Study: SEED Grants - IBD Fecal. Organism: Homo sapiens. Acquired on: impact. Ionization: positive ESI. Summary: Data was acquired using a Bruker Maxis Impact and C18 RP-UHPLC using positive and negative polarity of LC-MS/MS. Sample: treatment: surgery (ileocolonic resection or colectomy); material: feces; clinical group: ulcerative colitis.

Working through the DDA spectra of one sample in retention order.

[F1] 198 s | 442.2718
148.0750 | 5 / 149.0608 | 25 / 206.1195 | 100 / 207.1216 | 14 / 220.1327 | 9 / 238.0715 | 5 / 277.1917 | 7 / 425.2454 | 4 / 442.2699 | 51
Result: Ion C25H36N3O4+, likely [M+H]+ of C25H35N3O4; structure open. Confidence 0.97.
Ranked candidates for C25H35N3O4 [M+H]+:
  0.14 O=C(CCc1ccccc1O)NCCCCNCCCNC(=O)CCc1ccccc1O (in silico)
  0.86 none of these
Peaks:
  149.0608 = C9H9O2+
  206.1195 = C12H16NO2+
  220.1327 = C8H18N3O4+
  277.1917 = C16H25N2O2+
  425.2454 = C25H33N2O4+
  442.2699 = C25H36N3O4+ precursor

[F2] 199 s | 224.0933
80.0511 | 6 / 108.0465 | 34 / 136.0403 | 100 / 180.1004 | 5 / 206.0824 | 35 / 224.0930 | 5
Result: Ion C11H14NO4+, likely [M+H]+ of C11H13NO4; structure open. Confidence 0.99.
Ranked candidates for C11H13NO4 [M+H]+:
  0.48 5-(butanoylamino)-2-hydroxybenzoic acid, CCCC(=O)Nc1ccc(O)c(C(=O)O)c1
  0.06 2-hydroxy-5-(2-methylpropanoylamino)benzoic acid, CC(C)C(=O)Nc1ccc(O)c(C(=O)O)c1
  0.46 none of these
Peaks:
  80.0511 = C5H6N+
  108.0465 = C6H6NO+
  136.0403 = C7H6NO2+
  206.0824 = C11H12NO3+
  224.0930 = C11H14NO4+ precursor

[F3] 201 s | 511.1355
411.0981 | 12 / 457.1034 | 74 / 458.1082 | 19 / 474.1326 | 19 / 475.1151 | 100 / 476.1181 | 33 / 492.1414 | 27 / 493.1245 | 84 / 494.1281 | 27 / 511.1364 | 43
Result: Formula C18H19FN8O9 ([M+H]+), rings plus double bonds: 13. No structure assigned.
Peaks:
  457.1034 = C18H14FN8O6+
  475.1151 = C18H16FN8O7+
  493.1245 = C18H18FN8O8+
  511.1364 = C18H20FN8O9+ precursor
